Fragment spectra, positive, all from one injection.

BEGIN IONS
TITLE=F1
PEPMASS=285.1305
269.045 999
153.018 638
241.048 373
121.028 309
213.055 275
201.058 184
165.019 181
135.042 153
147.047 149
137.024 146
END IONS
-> No annotation. Retention time: 4.0 min.

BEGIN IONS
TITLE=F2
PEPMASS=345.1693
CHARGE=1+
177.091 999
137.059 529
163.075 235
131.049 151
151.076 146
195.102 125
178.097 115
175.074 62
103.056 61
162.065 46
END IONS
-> Fragment formulas: 177.091 C11H13O2+, 137.059 C8H9O2+. C20H25O5+; most likely C20H24O5 as [M+H]+. No structure assigned. Retention time: 4.1 min.

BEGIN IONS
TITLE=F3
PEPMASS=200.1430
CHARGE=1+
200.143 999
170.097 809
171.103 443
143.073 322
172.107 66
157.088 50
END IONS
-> C14H18N+; most likely C14H17N as [M+H]+. No structure assigned. Likely class: Quinolines and derivatives. Retention time: 4.1 min.

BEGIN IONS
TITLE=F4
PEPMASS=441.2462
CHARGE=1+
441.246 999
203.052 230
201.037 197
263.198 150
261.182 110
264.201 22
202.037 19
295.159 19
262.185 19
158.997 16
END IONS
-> Assigned ions: 203.052 C6H12NaO6+, 201.037 C6H10NaO6+. C21H38NaO8+; most likely C21H38O8 as [M+Na]+. No structure assigned. Retention time: 4.2 min.

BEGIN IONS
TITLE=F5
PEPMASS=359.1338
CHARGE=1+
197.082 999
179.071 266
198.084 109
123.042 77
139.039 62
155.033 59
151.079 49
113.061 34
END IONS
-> Peaks explained: 197.082 C10H13O4+, 179.071 C10H11O3+, 155.033 C7H7O4+, 139.039 C7H7O3+. C16H23O9+; most likely C16H22O9 as [M+H]+. No structure assigned. Likely class: Organooxygen compounds. Retention time: 4.3 min.

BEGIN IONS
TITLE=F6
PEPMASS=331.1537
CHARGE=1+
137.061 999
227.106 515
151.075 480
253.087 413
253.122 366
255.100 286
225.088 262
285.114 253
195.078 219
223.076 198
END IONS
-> Peaks explained: 227.106 C15H15O2+, 151.075 C9H11O2+, 137.061 C8H9O2+. C19H23O5+; most likely C19H22O5 as [M+H]+. No structure assigned. Retention time: 4.4 min.

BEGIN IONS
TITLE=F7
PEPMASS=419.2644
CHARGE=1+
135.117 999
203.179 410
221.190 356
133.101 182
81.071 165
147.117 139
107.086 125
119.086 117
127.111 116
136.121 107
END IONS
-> Fragment formulas: 221.190 C15H25O+, 203.179 C15H23+, 135.117 C10H15+, 133.101 C10H13+. C21H39O8+; most likely C21H38O8 as [M+H]+. No structure assigned. Retention time: 4.4 min.

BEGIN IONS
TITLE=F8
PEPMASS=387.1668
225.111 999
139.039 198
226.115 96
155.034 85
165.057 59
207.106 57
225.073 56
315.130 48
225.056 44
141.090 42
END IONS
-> Unassigned. Retention time: 4.7 min.

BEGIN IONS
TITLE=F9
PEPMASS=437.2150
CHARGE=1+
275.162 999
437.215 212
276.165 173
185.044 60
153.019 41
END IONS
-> Main product ions: 275.162 C15H24NaO3+, 185.044 C8H9O5+, 153.019 C7H5O4+. C21H34NaO8+; most likely C21H34O8 as [M+Na]+. No structure assigned. Retention time: 4.9 min.

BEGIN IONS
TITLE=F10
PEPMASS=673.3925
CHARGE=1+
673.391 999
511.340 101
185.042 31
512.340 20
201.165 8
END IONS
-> Assigned ions: 511.340 C30H48NaO5+, 201.165 C15H21+, 185.042 C6H10NaO5+. C36H58NaO10+; most likely C36H58O10 as [M+Na]+. No structure assigned. Likely class: Prenol lipids. Retention time: 5.0 min.
Chance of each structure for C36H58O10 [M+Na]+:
  Pedunculoside, CC1CCC2(C(=O)OC3OC(CO)C(O)C(O)C3O)CCC3(C)C(=CCC4C5(C)CCC(O)C(C)(CO)C5CCC43C)C2C1(C)O 7%
  CC1C(CO)CCC2(C(=O)OC3OC(CO)C(O)C(O)C3O)CCC3(C)C(=CCC4C5(C)CC(O)C(O)C(C)(C)C5CCC43C)C12 4%
  Rosamultin, CC1CCC2(C(=O)OC3OC(CO)C(O)C(O)C3O)CCC3(C)C(=CCC4C5(C)CC(O)C(O)C(C)(C)C5CCC43C)C2C1(C)O 3%
  none of these 86%

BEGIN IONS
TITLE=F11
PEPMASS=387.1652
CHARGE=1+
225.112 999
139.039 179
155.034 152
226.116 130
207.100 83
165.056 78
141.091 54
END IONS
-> Fragments: 225.112 C12H17O4+, 139.039 C7H7O3+. C18H27O9+; most likely C18H26O9 as [M+H]+. No structure assigned. Likely class: Organooxygen compounds. Retention time: 5.1 min.

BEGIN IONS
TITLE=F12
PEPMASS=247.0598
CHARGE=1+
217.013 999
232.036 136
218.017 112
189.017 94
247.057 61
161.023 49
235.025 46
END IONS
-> [M+H]+ of Isopimpinellin (C13H10O5); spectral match. COc1c2ccoc2c(OC)c2oc(=O)ccc12. Class: Coumarins and derivatives. Retention time: 5.2 min.

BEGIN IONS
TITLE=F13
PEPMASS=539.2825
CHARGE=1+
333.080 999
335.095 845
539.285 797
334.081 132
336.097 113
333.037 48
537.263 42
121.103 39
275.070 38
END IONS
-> Fragment formulas: 335.095 C11H20NaO10+, 333.080 C11H18NaO10+. C26H44NaO10+; most likely C26H44O10 as [M+Na]+. No structure assigned. Likely class: Prenol lipids. Retention time: 5.7 min.
Chance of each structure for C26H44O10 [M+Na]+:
  CC1CCC(C(C)(C)OC2OC(COC3OCC(O)C(O)C3O)C(O)C(O)C2O)CC2=C1CCC2C 18%
  C=CC(C)(CCC=C(C)CCC=C(C)C)OC1OC(COC2OCC(O)C(O)C2O)C(O)C(O)C1O (in silico) 17%
  none of these 65%

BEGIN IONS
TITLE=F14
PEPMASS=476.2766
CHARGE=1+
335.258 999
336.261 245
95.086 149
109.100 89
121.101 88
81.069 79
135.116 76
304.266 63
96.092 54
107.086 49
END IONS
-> Level 3: LPE 18:3 | C23H42NO7P | [M+H]+. Retention time: 6.4 min.

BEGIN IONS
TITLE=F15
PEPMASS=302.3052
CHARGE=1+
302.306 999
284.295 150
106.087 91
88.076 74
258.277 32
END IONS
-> Fragment formulas: 284.295 C18H38NO+, 106.087 C4H12NO2+, 88.076 C4H10NO+. C18H40NO2+; most likely C18H39NO2 as [M+H]+. No structure assigned. Retention time: 6.4 min.
Chance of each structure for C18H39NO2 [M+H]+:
  2,2'-(Tetradecylimino)diethanol, CCCCCCCCCCCCCCN(CCO)CCO 39%
  none of these 61%

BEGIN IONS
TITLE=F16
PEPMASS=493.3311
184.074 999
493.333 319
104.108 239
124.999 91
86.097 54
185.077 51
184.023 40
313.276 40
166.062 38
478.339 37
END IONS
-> Unassigned. Retention time: 7.0 min.

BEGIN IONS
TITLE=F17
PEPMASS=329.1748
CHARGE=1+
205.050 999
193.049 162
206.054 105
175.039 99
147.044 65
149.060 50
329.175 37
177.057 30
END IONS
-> Fragments: 205.050 C11H9O4+, 193.049 C10H9O4+, 175.039 C10H7O3+, 147.044 C9H7O2+. C20H25O4+; most likely C20H24O4 as [M+H]+. No structure assigned. Retention time: 7.4 min.

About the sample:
Source given for the study: food metagenome
Acquired on: maXis
Method: dilution 1x
Material: strawberry
Project: GFOP - subsets - Qemistree
Tags: food, global foodomics
Accession: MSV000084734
